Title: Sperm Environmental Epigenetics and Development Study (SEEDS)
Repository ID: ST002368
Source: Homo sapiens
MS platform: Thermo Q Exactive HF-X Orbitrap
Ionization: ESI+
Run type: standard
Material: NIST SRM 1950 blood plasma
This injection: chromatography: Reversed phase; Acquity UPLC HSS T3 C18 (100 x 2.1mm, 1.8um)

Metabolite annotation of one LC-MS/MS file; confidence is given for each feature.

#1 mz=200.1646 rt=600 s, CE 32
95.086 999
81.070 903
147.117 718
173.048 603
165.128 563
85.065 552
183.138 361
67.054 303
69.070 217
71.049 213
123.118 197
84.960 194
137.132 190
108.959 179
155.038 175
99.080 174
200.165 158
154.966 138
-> The ion is C11H22NO2+. Estimated probability 0.96.
Peak assignments: 67.054 C5H7+ | 69.070 C5H9+ | 71.049 C4H7O+ | 81.070 C6H9+ | 85.065 C5H9O+ | 95.086 C7H11+ | 99.080 C6H11O+ | 123.118 C9H15+ (C2H7NO2 lost) | 137.132 C10H17+ (CH5NO2 lost) | 147.117 C11H15+ (2 H2O + NH3 lost) | 165.128 C11H17O+ (H2O + NH3 lost) | 183.138 C11H19O2+ (NH3 lost) | 200.165 C11H22NO2+ (precursor)

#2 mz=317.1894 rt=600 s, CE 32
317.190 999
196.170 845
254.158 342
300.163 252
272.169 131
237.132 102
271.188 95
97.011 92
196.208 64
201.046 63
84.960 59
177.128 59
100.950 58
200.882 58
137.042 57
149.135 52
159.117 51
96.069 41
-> Likely formula C15H28N2O3S ([M+H]+, ion C15H29N2O3S+). Likely class: Carboxylic acids and derivatives. Estimated probability 0.75.
Peak assignments: 97.011 C5H5S+ | 137.042 C8H9S+ | 159.117 C12H15+ | 177.128 C12H17O+ | 196.170 C12H22NO+ | 237.132 C14H21OS+ (CH8N2O2 lost) | 254.158 C14H24NOS+ (CH5NO2 lost) | 272.169 C14H26NO2S+ (CH3NO lost) | 300.163 C15H26NO3S+ (NH3 lost) | 317.190 C15H29N2O3S+ (precursor)

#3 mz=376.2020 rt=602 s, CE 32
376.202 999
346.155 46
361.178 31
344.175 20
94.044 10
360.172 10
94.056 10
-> Ion C23H26N3O2+; neutral C23H25N3O2, RDBE 13; structure open.
Peak assignments: 344.175 C22H22N3O+ (CH4O lost) | 346.155 C21H20N3O2+ (C2H6 lost) | 360.172 C22H22N3O2+ (CH4 lost) | 361.178 C22H23N3O2+• | 376.202 C23H26N3O2+ (precursor)

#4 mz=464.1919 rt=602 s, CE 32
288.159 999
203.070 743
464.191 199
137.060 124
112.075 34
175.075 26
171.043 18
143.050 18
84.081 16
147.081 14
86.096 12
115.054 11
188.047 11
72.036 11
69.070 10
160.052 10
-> The ion is C23H30NO9+. Likely class: Organooxygen compounds. Estimated probability 1.00.
Peak assignments: 137.060 C8H9O2+ | 203.070 C12H11O3+ | 288.159 C17H22NO3+ | 464.191 C23H30NO9+ (precursor)

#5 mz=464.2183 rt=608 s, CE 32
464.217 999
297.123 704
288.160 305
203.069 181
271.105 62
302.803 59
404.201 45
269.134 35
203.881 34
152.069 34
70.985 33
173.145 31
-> Likely formula C26H29N3O5 ([M+H]+, ion C26H30N3O5+). Likely class: Tetrapyrroles and derivatives. Estimated probability 0.93.
Peak assignments: 203.069 C10H9N3O2+• | 269.134 C21H17+ | 288.160 C17H22NO3+ | 297.123 C17H17N2O3+ | 464.217 C26H30N3O5+ (precursor)

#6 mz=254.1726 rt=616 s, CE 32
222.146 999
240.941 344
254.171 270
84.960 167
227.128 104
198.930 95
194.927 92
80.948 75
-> Not annotated.

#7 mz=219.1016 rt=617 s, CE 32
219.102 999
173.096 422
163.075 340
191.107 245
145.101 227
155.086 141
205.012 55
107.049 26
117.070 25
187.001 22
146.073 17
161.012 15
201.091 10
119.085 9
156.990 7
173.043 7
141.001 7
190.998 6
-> The ion is C13H15O3+. Estimated probability 1.00.
Peak assignments: 107.049 C7H7O+ | 117.070 C9H9+ | 145.101 C11H13+ (C2H2O3 lost) | 155.086 C12H11+ (CH2O2 + H2O lost) | 163.075 C10H11O2+ (C3H4O lost) | 173.096 C12H13O+ (CH2O2 lost) | 191.107 C12H15O2+ (CO lost) | 219.102 C13H15O3+ (precursor)

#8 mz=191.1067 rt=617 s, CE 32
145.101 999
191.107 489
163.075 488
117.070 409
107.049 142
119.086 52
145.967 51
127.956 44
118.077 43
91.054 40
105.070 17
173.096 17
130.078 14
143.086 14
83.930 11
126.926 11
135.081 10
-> The ion is C12H15O2+. May be an in-source fragment. Estimated probability 1.00.
Peak assignments: 107.049 C7H7O+ (C5H8O lost) | 117.070 C9H9+ (C3H6O2 lost) | 119.086 C9H11+ (C3H4O2 lost) | 145.101 C11H13+ (CH2O2 lost) | 163.075 C10H11O2+ (C2H4 lost) | 191.107 C12H15O2+ (precursor)

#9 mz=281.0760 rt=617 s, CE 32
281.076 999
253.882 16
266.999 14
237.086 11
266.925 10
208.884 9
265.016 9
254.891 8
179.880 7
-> Unknown.

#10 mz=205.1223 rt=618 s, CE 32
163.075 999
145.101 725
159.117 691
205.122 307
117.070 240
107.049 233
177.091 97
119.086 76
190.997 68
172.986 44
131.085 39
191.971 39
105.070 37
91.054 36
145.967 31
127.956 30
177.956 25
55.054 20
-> The ion is C13H17O2+. Likely class: Phenylpropanoic acids. Estimated probability 1.00.
Peak assignments: 107.049 C7H7O+ (C6H10O lost) | 117.070 C9H9+ (C4H8O2 lost) | 119.086 C9H11+ (C4H6O2 lost) | 145.101 C11H13+ (C2H4O2 lost) | 159.117 C12H15+ (CH2O2 lost) | 163.075 C10H11O2+ (C3H6 lost) | 177.091 C11H13O2+ (C2H4 lost) | 205.122 C13H17O2+ (precursor)

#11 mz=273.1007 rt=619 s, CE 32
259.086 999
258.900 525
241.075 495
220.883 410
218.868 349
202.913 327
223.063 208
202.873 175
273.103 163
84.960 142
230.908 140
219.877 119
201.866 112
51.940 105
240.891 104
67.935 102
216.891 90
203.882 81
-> No confident match or formula.

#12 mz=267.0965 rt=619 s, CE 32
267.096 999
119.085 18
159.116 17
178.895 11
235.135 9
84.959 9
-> No annotation.

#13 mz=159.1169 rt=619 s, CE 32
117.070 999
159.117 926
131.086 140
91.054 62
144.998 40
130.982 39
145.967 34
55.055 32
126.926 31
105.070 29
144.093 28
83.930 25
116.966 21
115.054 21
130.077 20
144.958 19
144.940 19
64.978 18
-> The ion is C12H15+. May be an in-source fragment. Estimated probability 0.99.
Peak assignments: 91.054 C7H7+ (C5H8 lost) | 117.070 C9H9+ (C3H6 lost) | 131.086 C10H11+ (C2H4 lost) | 159.117 C12H15+ (precursor)

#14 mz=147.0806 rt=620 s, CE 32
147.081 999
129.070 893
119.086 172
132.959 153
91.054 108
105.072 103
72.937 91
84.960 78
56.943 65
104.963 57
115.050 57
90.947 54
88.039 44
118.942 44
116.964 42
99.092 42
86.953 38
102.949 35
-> Likely formula C10H10O ([M+H]+, ion C10H11O+). Estimated probability 0.96.
Peak assignments: 91.054 C7H7+ (C3H4O lost) | 119.086 C9H11+ (CO lost) | 129.070 C10H9+ (H2O lost) | 147.081 C10H11O+ (precursor)

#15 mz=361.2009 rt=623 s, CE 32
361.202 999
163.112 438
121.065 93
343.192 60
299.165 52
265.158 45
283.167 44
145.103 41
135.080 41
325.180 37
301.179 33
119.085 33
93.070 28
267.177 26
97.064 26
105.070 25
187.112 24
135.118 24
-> [M+H]+ of C21H28O5. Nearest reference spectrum Cortisone, CC12CCC(=O)C=C1CCC1C2C(=O)CC2(C)C1CCC2(O)C(=O)CO; the fit is partial, so an isomer is as likely.
Peak assignments: 93.070 C7H9+ | 97.064 C6H9O+ | 105.070 C8H9+ | 119.085 C9H11+ | 121.065 C8H9O+ | 135.080 C9H11O+ | 135.118 C10H15+ | 163.112 C11H15O+ | 187.112 C13H15O+ | 265.158 C19H21O+ (C2H8O4 lost) | 299.165 C19H23O3+ (C2H6O2 lost) | 325.180 C21H25O3+ (2 H2O lost) | 361.202 C21H29O5+ (precursor)

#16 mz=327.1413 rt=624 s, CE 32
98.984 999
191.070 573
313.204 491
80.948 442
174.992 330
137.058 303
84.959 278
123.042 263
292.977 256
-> Unknown.

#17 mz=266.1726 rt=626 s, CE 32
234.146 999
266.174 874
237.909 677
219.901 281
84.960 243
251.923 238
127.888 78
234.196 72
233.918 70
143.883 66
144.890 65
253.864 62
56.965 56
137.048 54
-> Unknown.

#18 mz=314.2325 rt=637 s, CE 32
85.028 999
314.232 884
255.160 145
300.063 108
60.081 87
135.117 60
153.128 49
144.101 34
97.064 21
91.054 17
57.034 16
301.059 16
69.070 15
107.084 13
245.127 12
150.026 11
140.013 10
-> C17H32NO4, seen as [M]+: CAR 10:1.
Peak assignments: 60.081 C3H10N+ | 85.028 C4H5O2+ | 135.117 C10H15+ | 153.128 C10H17O+ | 255.160 C14H23O4+ (C3H9N lost) | 314.232 C17H32NO4+ (precursor)

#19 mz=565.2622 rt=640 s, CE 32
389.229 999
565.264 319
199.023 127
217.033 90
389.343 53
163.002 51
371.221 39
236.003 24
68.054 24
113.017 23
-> Likely formula C27H42O11 ([M+Na]+, ion C27H42NaO11+). Likely class: Steroids and steroid derivatives. Estimated probability 0.98.
Candidates for C27H42O11 [M+Na]+, with the chance of each: Cortolone-3-glucuronide, CC12CC(OC3OC(C(=O)O)C(O)C(O)C3O)CCC1CCC1C2C(=O)CC2(C)C1CCC2(O)C(O)CO 0.45 | CC12CCC(O)CC1CCC1C2C(O)CC2(C)C1CCC2(O)C(=O)COC1OC(C(=O)O)C(O)C(O)C1O 0.15 | CC12CCC(OC3OC(C(=O)O)C(O)C(O)C3O)CC1CCC1C2C(O)CC2(C)C1CCC2(O)C(=O)CO 0.12 | CC(=O)C1CCC2C3CCC4CC(O)(OC5OC(C(=O)O)C(O)C(O)C5O)C(O)(O)CC4(C)C3CCC12C 0.03 | something else 0.25
Peak assignments: 217.033 C6H10NaO7+ | 389.229 C21H34NaO5+ | 565.264 C27H42NaO11+ (precursor)

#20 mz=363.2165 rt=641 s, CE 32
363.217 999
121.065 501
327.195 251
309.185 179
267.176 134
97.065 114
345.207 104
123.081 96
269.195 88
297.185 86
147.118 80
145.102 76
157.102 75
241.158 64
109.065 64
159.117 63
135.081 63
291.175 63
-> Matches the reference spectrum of Hydrocortisone. Formula C21H30O5, ion [M+H]+, structure CC12CCC(=O)C=C1CCC1C2C(O)CC2(C)C1CCC2(O)C(=O)CO. Compound class: Lipids and lipid-like molecules / Steroids and steroid derivatives.
Peak assignments: 97.065 C6H9O+ | 109.065 C7H9O+ | 121.065 C8H9O+ | 123.081 C8H11O+ | 135.081 C9H11O+ | 145.102 C11H13+ | 147.118 C11H15+ | 157.102 C12H13+ | 159.117 C12H15+ | 241.158 C17H21O+ | 291.175 C21H23O+ (H8O4 lost) | 297.185 C20H25O2+ (CH6O3 lost) | 309.185 C21H25O2+ (3 H2O lost) | 345.207 C21H29O4+ (H2O lost) | 363.217 C21H31O5+ (precursor)
